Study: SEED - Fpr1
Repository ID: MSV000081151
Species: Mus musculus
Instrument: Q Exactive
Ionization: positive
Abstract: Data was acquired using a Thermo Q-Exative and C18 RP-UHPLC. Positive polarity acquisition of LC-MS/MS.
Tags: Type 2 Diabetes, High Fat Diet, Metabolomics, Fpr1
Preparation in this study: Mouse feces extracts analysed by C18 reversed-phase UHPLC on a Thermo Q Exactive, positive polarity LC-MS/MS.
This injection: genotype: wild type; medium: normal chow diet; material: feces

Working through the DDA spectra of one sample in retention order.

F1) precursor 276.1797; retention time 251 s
245.138[53] C12H21O5+ (loss of CH5N)
241.143[27] C13H21O4+ (loss of H2O + NH3)
227.128[100] C12H19O4+ (loss of CH7NO)
209.117[45] C12H17O3+ (loss of CH9NO2)
191.107[75] C12H15O2+ (loss of CH11NO3)
181.122[47] C11H17O2+ (loss of C2H9NO3)
173.096[9] C12H13O+ (loss of CH13NO4)
163.112[43] C11H15O+ (loss of C2H11NO4)
153.127[8] C10H17O+ (loss of C3H9NO4)
145.101[12] C11H13+ (loss of C2H13NO5)
139.112[7] C9H15O+ (loss of C4H11NO4)
135.117[14] C10H15+ (loss of C3H11NO5)
121.101[23] C9H13+ (loss of C4H13NO5)
119.086[8] C9H11+ (loss of C4H15NO5)
115.039[9] C5H7O3+ (loss of C8H19NO2)
111.044[33] C6H7O2+ (loss of C7H19NO3)
109.101[14] C8H13+ (loss of C5H13NO5)
107.086[9] C8H11+ (loss of C5H15NO5)
93.070[10] C7H9+ (loss of C6H17NO5)
81.070[9] C6H9+ (loss of C7H17NO5)
72.081[7]
67.055[8] C5H7+
ID: Composition C13H26NO5+; not identified further.

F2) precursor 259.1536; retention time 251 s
245.138[100] C12H21O5+ (loss of CH2)
227.128[46] C12H19O4+ (loss of CH4O)
209.117[12] C12H17O3+ (loss of CH6O2)
191.107[28] C12H15O2+ (loss of CH8O3)
185.117[6] C10H17O3+ (loss of C3H6O2)
181.122[33] C11H17O2+ (loss of C2H6O3)
173.096[6] C12H13O+ (loss of CH10O4)
163.112[55] C11H15O+ (loss of C2H8O4)
149.096[12] C10H13O+ (loss of C3H10O4)
145.101[18] C11H13+ (loss of C2H10O5)
139.112[36] C9H15O+ (loss of C4H8O4)
135.117[24] C10H15+ (loss of C3H8O5)
121.101[70] C9H13+ (loss of C4H10O5)
111.117[11] C8H15+ (loss of C5H8O5)
111.044[19] C6H7O2+ (loss of C7H16O3)
107.085[10] C8H11+ (loss of C5H12O5)
95.085[11] C7H11+ (loss of C6H12O5)
93.070[18] C7H9+ (loss of C6H14O5)
81.070[15] C6H9+ (loss of C7H14O5)
79.054[6] C6H7+ (loss of C7H16O5)
69.070[11] C5H9+ (loss of C8H14O5)
67.054[11] C5H7+ (loss of C8H16O5)
ID: Likely formula C13H22O5 ([M+H]+, ion C13H23O5+).

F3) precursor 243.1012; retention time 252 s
243.101[12] C15H15O3+ precursor
149.059[6] C9H9O2+ (*C1COc2cc(O)ccc2C1)
137.060[2] C8H9O2+ (loss of C7H6O)
134.068[6]
133.065[98] C9H9O+ (loss of C6H6O2)
124.047[2]
123.117[7]
123.044[100] C7H7O2+ (loss of C8H8O)
107.049[64] C7H7O+ hydroxybenzyl
105.070[11] C8H9+ (loss of C7H6O3)
81.070[2] C6H9+ (loss of C9H6O3)
ID: Putatively Equol (C15H14O3, [M+H]+): Oc1ccc(C2COc3cc(O)ccc3C2)cc1. Compound class: Isoflavonoids.

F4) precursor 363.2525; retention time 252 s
345.243[47] C22H33O3+ (loss of H2O)
327.229[59]
293.210[37] C18H29O3+ (loss of C4H6O)
277.216[100] C18H29O2+ (loss of C4H6O2)
159.117[53] C12H15+
149.133[41] C11H17+
147.117[53] C11H15+
145.101[36] C11H13+
135.117[92] C10H15+
133.101[51] C10H13+
131.086[30] C10H11+
121.101[93] C9H13+
109.101[61] C8H13+
107.085[73] C8H11+
105.070[47] C8H9+
95.085[82] C7H11+
93.070[66] C7H9+
81.070[75] C6H9+
79.054[43] C6H7+
69.070[36] C5H9+
67.055[50] C5H7+
57.070[33] C4H9+
ID: Tentative composition C22H35O4+.

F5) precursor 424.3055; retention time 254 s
424.307[4] C24H42NO5+ precursor
389.267[6]
372.262[11]
371.258[100] C24H35O3+ (loss of 2 H2O + NH3)
354.250[4]
353.248[43] C24H33O2+ (loss of H9NO3)
335.237[14] C24H31O+ (loss of H11NO4)
199.148[4] C15H19+
173.132[4] C13H17+
159.117[8] C12H15+
147.117[5] C11H15+
145.101[6] C11H13+
121.101[5] C9H13+
119.086[5] C9H11+
114.066[4]
109.101[4]
107.085[6] C8H11+
105.070[5] C8H9+
95.086[8] C7H11+
93.070[4] C7H9+
81.070[4] C6H9+
59.050[7]
ID: C24H38O5, [M+NH4]+: 3-Dehydrocholic acid or an isomer (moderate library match). CC(CCC(=O)O)C1CCC2C3C(O)CC4CC(=O)CCC4(C)C3CC(O)C12C. (Lipids and lipid-like molecules / Steroids and steroid derivatives)

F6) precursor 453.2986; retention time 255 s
229.158[18] C16H21O+
215.143[17] C15H19O+
197.133[16] C15H17+
187.148[25] C14H19+
173.132[36] C13H17+
171.117[21] C13H15+
161.133[100] C12H17+
161.096[33] C11H13O+
159.117[48] C12H15+
157.101[22] C12H13+
147.117[22] C11H15+
145.101[36] C11H13+
144.102[21]
133.101[34] C10H13+
131.085[22] C10H11+
121.101[19] C9H13+
119.086[34] C9H11+
110.071[24]
107.086[23] C8H11+
105.070[22] C8H9+
95.086[23] C7H11+
81.070[17] C6H9+
ID: Composition C29H41O4+; not identified further.

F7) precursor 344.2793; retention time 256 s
326.268[5] C19H36NO3+ (loss of H2O)
309.261[10]
308.258[100] C19H34NO2+ (loss of 2 H2O)
290.247[11] C19H32NO+ (loss of 3 H2O)
278.247[5] C18H32NO+ (loss of CH6O3)
181.159[8] C12H21O+ (loss of C7H17NO3)
119.086[5] C9H11+
112.076[11] C6H10NO+
110.060[9] C6H8NO+
107.085[5] C8H11+
97.101[18] C7H13+
95.085[7] C7H11+
94.065[13] C6H8N+
93.070[10] C7H9+
91.054[5] C7H7+
83.086[11] C6H11+
82.065[53] C5H8N+
81.070[11] C6H9+
80.050[6] C5H6N+
69.070[9] C5H9+
67.055[5] C5H7+
55.055[5] C4H7+
ID: Composition C19H38NO4+; not identified further.

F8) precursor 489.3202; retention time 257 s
489.321[23] C29H45O6+ precursor
199.148[24] C15H19+
189.127[26] C13H17O+
187.148[40] C14H19+
185.132[30] C14H17+
175.148[36] C13H19+
173.133[69] C13H17+
171.117[32] C13H15+
161.132[100] C12H17+
159.117[65] C12H15+
157.101[30] C12H13+
147.117[36] C11H15+
145.101[47] C11H13+
133.101[48] C10H13+
131.085[34] C10H11+
121.101[30] C9H13+
119.085[45] C9H11+
109.101[25]
107.085[31] C8H11+
105.070[29] C8H9+
95.085[45] C7H11+
81.070[32]
ID: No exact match. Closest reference: a known compound, CC1CCC2(C(=O)O)CCC3(C)C(=CCC4C5(C)C(O)C(O)C(O)C(C)(C)C5CCC43C)C2C1(C)O ([M+H]+ 505.3524), shifted by -16.0313 (-CH4). That gives C29H44O6 ([M+H]+). The scaffold is a hypothesis.

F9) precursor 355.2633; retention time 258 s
355.263[100] C24H35O2+ precursor
337.252[6] C24H33O+ (loss of H2O)
241.195[8] C18H25+ (loss of C6H10O2)
227.179[8] C17H23+ (loss of C7H12O2)
213.164[18] C16H21+ (loss of C8H14O2)
199.148[9] C15H19+ (loss of C9H16O2)
185.132[7] C14H17+ (loss of C10H18O2)
161.132[7] C12H17+ (loss of C12H18O2)
159.117[16] C12H15+ (loss of C12H20O2)
157.101[6] C12H13+ (loss of C12H22O2)
147.117[10] C11H15+
145.101[13] C11H13+
133.101[12] C10H13+
131.085[7] C10H11+
121.101[7] C9H13+
119.085[11] C9H11+
109.101[6] C8H13+
107.085[13] C8H11+
105.070[12] C8H9+
95.085[11] C7H11+
93.070[9] C7H9+
81.070[12] C6H9+
ID: Composition C24H35O2+; not identified further. Class: Steroids and steroid derivatives. Possibly formed in the source.

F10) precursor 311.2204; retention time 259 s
293.211[100] C18H29O3+ (loss of H2O)
275.200[70] C18H27O2+ (loss of 2 H2O)
167.107[14] C10H15O2+ (loss of C8H16O2)
156.077[21]
156.011[19]
153.091[16] C9H13O2+ (loss of C9H18O2)
147.117[17] C11H15+ (loss of C7H16O4)
145.101[13] C11H13+ (loss of C7H18O4)
135.117[15] C10H15+ (loss of C8H16O4)
133.101[20] C10H13+ (loss of C8H18O4)
131.086[14] C10H11+ (loss of C8H20O4)
121.101[28] C9H13+ (loss of C9H18O4)
119.085[18] C9H11+ (loss of C9H20O4)
109.101[28] C8H13+
107.086[20] C8H11+
95.086[37] C7H11+
93.070[22] C7H9+
83.086[12] C6H11+
81.070[41] C6H9+
79.054[17] C6H7+
69.070[14] C5H9+
67.055[25] C5H7+
ID: Composition C18H31O4+; not identified further. Class: Fatty Acyls.

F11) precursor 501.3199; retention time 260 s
437.305[34] C29H41O3+ (loss of CH2O2 + H2O)
217.159[33] C15H21O+
201.164[52] C15H21+
199.148[72] C15H19+
189.164[29] C14H21+
187.148[89] C14H19+
185.132[70] C14H17+
175.148[72] C13H19+
173.132[88] C13H17+
171.117[31] C13H15+
161.132[46] C12H17+
159.117[73] C12H15+
147.117[43] C11H15+
145.101[100] C11H13+
133.101[39] C10H13+
131.085[34] C10H11+
121.101[35] C9H13+
119.086[69] C9H11+
107.086[32] C8H11+
105.070[37] C8H9+
95.086[49]
81.070[28]
ID: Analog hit: Bridgesigenin A | CC1(CO)CC2C3=CCC4C5(C)CCC(O)C(C)(C)C5CCC4(C)C3(C)C3CC2(CC1O)C(=O)O3 | [M+H]+ | delta +13.9793 | +O -H2. That gives C30H44O6 ([M+H]+). Most simply CH2 oxidized to a carbonyl, position undetermined. Treat the relationship as a lead only.

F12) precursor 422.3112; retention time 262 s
277.216[100] C18H29O2+ (loss of C3H15NO5)
195.138[67] C12H19O2+
189.112[75] C9H17O4+
179.144[37] C12H19O+
177.127[47] C12H17O+
173.117[58] C9H17O3+
159.117[48] C12H15+
155.107[32] C9H15O2+
151.112[32] C10H15O+
125.096[46] C8H13O+
123.117[39] C9H15+
109.101[48] C8H13+
107.086[41] C8H11+
99.080[53] C6H11O+
97.101[41] C7H13+
95.086[43] C7H11+
84.081[32]
83.086[31] C6H11+
81.070[97] C6H9+
74.072[61]
69.070[32] C5H9+
67.055[48] C5H7+
ID: Composition C21H44NO7+; not identified further. Class: Fatty Acyls.

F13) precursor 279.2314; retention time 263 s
279.231[89] C18H31O2+ precursor
261.221[38] C18H29O+ (loss of H2O)
187.148[13]
161.133[17] C12H17+ (loss of C6H14O2)
149.133[14] C11H17+ (loss of C7H14O2)
147.117[20] C11H15+ (loss of C7H16O2)
137.132[14] C10H17+ (loss of C8H14O2)
135.117[26] C10H15+ (loss of C8H16O2)
133.101[17] C10H13+ (loss of C8H18O2)
123.117[26] C9H15+ (loss of C9H16O2)
121.101[32] C9H13+ (loss of C9H18O2)
119.086[17] C9H11+ (loss of C9H20O2)
109.101[60] C8H13+ (loss of C10H18O2)
107.086[25] C8H11+ (loss of C10H20O2)
105.070[14] C8H9+ (loss of C10H22O2)
97.101[13] C7H13+ (loss of C11H18O2)
95.086[100] C7H11+ (loss of C11H20O2)
93.070[38] C7H9+ (loss of C11H22O2)
83.086[18] C6H11+ (loss of C12H20O2)
81.070[98] C6H9+ (loss of C12H22O2)
69.070[22] C5H9+
67.055[65] C5H7+
ID: Composition C18H31O2+; not identified further. Class: Fatty Acyls.

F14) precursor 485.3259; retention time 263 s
215.180[35] C16H23+
203.180[34] C15H23+
201.164[53] C15H21+
189.164[85] C14H21+
187.148[83] C14H19+
177.164[37] C13H21+
175.148[45] C13H19+
173.133[100] C13H17+
161.133[76] C12H17+
159.117[83] C12H15+
149.133[57] C11H17+
147.117[51] C11H15+
145.101[47] C11H13+
135.117[35] C10H15+
133.101[56] C10H13+
121.101[57] C9H13+
119.086[62] C9H11+
109.101[69] C8H13+
107.086[63] C8H11+
105.070[48] C8H9+
95.086[82] C7H11+
81.070[51] C6H9+
ID: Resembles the [M+H-H2O]+ spectrum of Asiatic Acid (CC1CCC2(C(=O)O)CCC3(C)C(=CCC4C5(C)CC(O)C(O)C(C)(CO)C5CCC43C)C2C1C, m/z 471.3469); the precursor differs by +O -H2. That gives C30H45O5+. Probably CH2 oxidized to a carbonyl; the site is not known. Treat the relationship as a lead only.

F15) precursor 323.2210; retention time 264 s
323.222[30] C19H31O4+ precursor
291.194[43] C18H27O3+ (loss of CH4O)
248.144[22]
239.137[31]
176.144[45]
131.086[29] C10H11+ (loss of C9H20O4)
131.049[22] C9H7O+ (loss of C10H24O3)
123.080[21] C8H11O+
121.101[24] C9H13+
119.085[25] C9H11+
109.101[29] C8H13+
109.065[70] C7H9O+
107.085[30] C8H11+
107.049[21] C7H7O+
103.054[22] C8H7+
99.080[52] C6H11O+
95.085[44] C7H11+
95.049[31] C6H7O+
93.070[53] C7H9+
81.070[100] C6H9+
79.054[31] C6H7+
67.055[23] C5H7+
ID: Composition C19H31O4+; not identified further.

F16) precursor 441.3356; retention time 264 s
233.154[34] C15H21O2+
199.148[34] C15H19+
189.164[49] C14H21+
187.148[66] C14H19+
175.148[69] C13H19+
173.132[72] C13H17+
171.117[49] C13H15+
163.148[49] C12H19+
161.133[65] C12H17+
159.117[58] C12H15+
157.101[43] C12H13+
147.117[49] C11H15+
145.101[56] C11H13+
133.101[57] C10H13+
121.101[56] C9H13+
119.085[70] C9H11+
109.101[64] C8H13+
107.086[57] C8H11+
105.070[51] C8H9+
95.086[100] C7H11+
93.070[39] C7H9+
81.070[67] C6H9+
ID: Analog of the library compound (CC(=CCCC(C)C1CCC2(C)C3=CCC4C(C)(C)C(=O)CCC4(C)C3CCC12C)C(=O)O); mass difference -14.0157, -CH2. Formula C29H44O3, [M+H]+. Probably one CH2 fewer (demethylated form or lower homolog); the site is not known. The formula is firmer than the structure.

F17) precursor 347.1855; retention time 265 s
347.185[17] C20H27O5+ precursor
302.183[12]
301.179[100] C19H25O3+ (loss of CH2O2)
283.169[9] C19H23O2+ (loss of CH2O2 + H2O)
277.215[12]
255.174[36] C18H23O+ (loss of C2H4O4)
237.164[29] C18H21+ (loss of C2H6O5)
227.179[7] C17H23+ (loss of C3H4O5)
195.138[9] C12H19O2+ (loss of C8H8O3)
173.117[43] C9H17O3+ (loss of C11H10O2)
155.106[15] C9H15O2+ (loss of C11H12O3)
149.133[8] C11H17+ (loss of C9H10O5)
125.096[8] C8H13O+
121.101[7] C9H13+
109.101[19] C8H13+
107.085[17] C8H11+
95.085[10] C7H11+
93.070[9] C7H9+
83.085[8] C6H11+
81.070[14] C6H9+
79.054[7] C6H7+
67.055[11] C5H7+
ID: Composition C20H27O5+; not identified further.

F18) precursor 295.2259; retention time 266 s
295.223[35]
277.215[100] C18H29O2+ (loss of H2O)
161.133[29] C12H17+ (loss of C6H14O3)
151.112[45] C10H15O+ (loss of C8H16O2)
135.117[35] C10H15+ (loss of C8H16O3)
125.096[38] C8H13O+ (loss of C10H18O2)
121.101[37] C9H13+ (loss of C9H18O3)
119.085[35] C9H11+ (loss of C9H20O3)
109.101[52] C8H13+ (loss of C10H18O3)
107.085[59] C8H11+ (loss of C10H20O3)
105.070[25] C8H9+ (loss of C10H22O3)
99.080[58] C6H11O+ (loss of C12H20O2)
97.101[48] C7H13+ (loss of C11H18O3)
95.085[48] C7H11+
93.070[53] C7H9+
91.054[26] C7H7+
83.086[31] C6H11+
81.070[53] C6H9+
79.054[34] C6H7+
71.086[65] C5H11+
69.070[29] C5H9+
67.055[62] C5H7+
ID: Composition C18H31O3+; not identified further.

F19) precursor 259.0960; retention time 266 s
259.096[9] C15H15O4+ precursor
241.086[4]
213.091[7] C14H13O2+ (loss of CH2O2)
165.055[20] C9H9O3+ (*C(C)C(=O)c1ccc(O)cc1O)
150.063[4]
149.060[100] C9H9O2+ (*C(=O)C(C)c1ccc(O)cc1)
137.060[12] C8H9O2+ (loss of C7H6O2)
121.065[55] C8H9O+ (*C(C)c1ccc(O)cc1)
119.049[4] C8H7O+ (loss of C7H8O3)
ID: C15H14O4, seen as [M+H]+; assigned to O-Desmethylangolensin, CC(C(=O)c1ccc(O)cc1O)c1ccc(O)cc1. Class: Stilbenes.
Candidates for C15H14O4 [M+H]+, with the chance of each: O-Desmethylangolensin, CC(C(=O)c1ccc(O)cc1O)c1ccc(O)cc1: 0.97; not listed: 0.03

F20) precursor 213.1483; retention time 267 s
167.143[28] C11H19O+ (loss of CH2O2)
159.116[10] C12H15+ (loss of 3 H2O)
149.940[25]
149.132[100] C11H17+ (loss of CH2O2 + H2O)
135.116[11] C10H15+ (loss of C2H6O3)
133.101[9] C10H13+ (loss of C2H8O3)
121.101[33] C9H13+ (loss of C3H8O3)
111.080[21] C7H11O+ (loss of C5H10O2)
109.101[12] C8H13+ (loss of C4H8O3)
107.085[29] C8H11+ (loss of C4H10O3)
97.101[11] C7H13+ (loss of C5H8O3)
97.065[20] C6H9O+ (loss of C6H12O2)
95.085[31] C7H11+ (loss of C5H10O3)
93.070[58] C7H9+ (loss of C5H12O3)
91.054[10]
88.076[31]
83.086[74] C6H11+ (loss of C6H10O3)
81.070[67] C6H9+ (loss of C6H12O3)
69.070[58] C5H9+ (loss of C7H12O3)
67.054[35] C5H7+ (loss of C7H14O3)
57.070[11] C4H9+ (loss of C8H12O3)
55.055[22] C4H7+ (loss of C8H14O3)
ID: C12H22O4, seen as [M+H-H2O]+. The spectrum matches Dodecanedioic acid, OC(=O)CCCCCCCCCCC(=O)O (MSI level 2). Branching and double-bond position are not determined by this spectrum. Class: Fatty Acyls.

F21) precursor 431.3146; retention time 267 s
431.309[8]
414.310[12]
413.305[100] C27H41O3+ (loss of H2O)
395.294[8] C27H39O2+ (loss of 2 H2O)
255.210[12] C19H27+ (loss of C8H16O4)
241.195[9] C18H25+ (loss of C9H18O4)
227.180[14] C17H23+
213.164[11] C16H21+
199.148[11] C15H19+
159.117[16] C12H15+
147.117[11] C11H15+
145.101[14] C11H13+
135.117[8] C10H15+
133.101[11] C10H13+
121.101[11] C9H13+
119.085[10] C9H11+
109.101[9] C8H13+
107.086[12] C8H11+
105.070[8] C8H9+
95.086[18] C7H11+
93.070[10]
81.070[11]
ID: [M+H-2H2O]+ of C27H46O6; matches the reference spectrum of CC(CCCC(CO)C(=O)O)C1CCC2C3C(O)CC4CC(O)CCC4(C)C3CC(O)C12C.

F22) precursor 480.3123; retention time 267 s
480.314[85] C27H46NO4S+ precursor
462.263[18]
371.258[13] C24H35O3+ (loss of C3H11NOS)
353.248[29] C24H33O2+ (loss of C3H13NO2S)
337.251[16] C24H33O+ (loss of C3H13NO3S)
325.252[17] C23H33O+ (loss of C4H13NO3S)
287.199[13] C19H27O2+ (loss of C8H19NO2S)
271.205[23] C19H27O+
227.143[18] C16H19O+
213.164[20] C16H21+
209.132[14] C16H17+
199.148[12] C15H19+
161.132[10] C12H17+
159.117[18] C12H15+
147.117[12] C11H15+
145.101[13] C11H13+
126.022[38] C2H8NO3S+
121.101[12] C9H13+
107.086[15] C8H11+
95.085[10] C7H11+
92.053[29] C3H10NS+
75.027[100] C3H7S+
ID: Likely formula C27H45NO4S ([M+H]+, ion C27H46NO4S+). Class: Steroids and steroid derivatives.
Candidates for C27H45NO4S [M+H]+, with the chance of each: CSCCNC(=O)CCC(C)C1CCC2C3C(O)CC4CC(O)CCC4(C)C3CC(=O)C12C (in silico): 0.22; not listed: 0.78

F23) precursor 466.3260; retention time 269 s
466.328[100] C25H44N3O5+ precursor
431.314[3]
422.336[3] C24H44N3O3+ (loss of CO2)
421.325[3]
420.321[18] C24H42N3O3+ (loss of CH2O2)
413.305[7]
159.117[2]
156.077[30] C6H10N3O2+
147.117[2]
145.101[2]
140.070[4] C7H10NO2+
121.101[2]
119.086[2]
112.087[7] C5H10N3+
111.055[2]
110.071[69] C5H8N3+
107.086[2]
95.086[3] C7H11+
95.060[10] C5H7N2+
93.045[2]
83.061[5] C4H7N2+
81.070[3]
ID: Composition C25H44N3O5+; not identified further.

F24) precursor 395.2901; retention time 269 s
395.291[27] C22H39N2O4+ precursor
377.280[56] C22H37N2O3+ (loss of H2O)
360.253[5] C22H34NO3+ (loss of H2O + NH3)
359.269[42] C22H35N2O2+ (loss of 2 H2O)
330.242[26] C21H32NO2+ (loss of CH7NO2)
273.185[7]
255.174[8]
245.190[11] C17H25O+ (loss of C5H14N2O3)
227.180[4]
175.075[7] C11H11O2+
157.101[3]
147.080[9] C10H11O+
123.117[6] C9H15+
119.086[5] C9H11+
109.101[7] C8H13+
95.086[9] C7H11+
88.076[16] C4H10NO+
87.092[52] C4H11N2+
81.070[16] C6H9+
70.065[100] C4H8N+
69.070[6] C5H9+
67.055[13] C5H7+
ID: Likely formula C22H38N2O4 ([M+H]+, ion C22H39N2O4+).

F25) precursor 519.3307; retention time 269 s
501.321[68] C30H45O6+ (loss of H2O)
483.310[54] C30H43O5+ (loss of 2 H2O)
233.153[45] C15H21O2+
221.153[41] C14H21O2+
215.144[46] C15H19O+
199.148[41] C15H19+
187.148[100] C14H19+
185.133[54] C14H17+
175.148[81] C13H19+
173.133[67] C13H17+
171.117[39] C13H15+
161.133[46] C12H17+
159.117[81] C12H15+
147.117[60] C11H15+
145.101[58] C11H13+
133.101[59] C10H13+
121.101[49] C9H13+
119.085[75] C9H11+
107.085[54] C8H11+
105.070[40] C8H9+
95.085[56] C7H11+
93.070[39] C7H9+
ID: Tentative composition C30H47O7+.
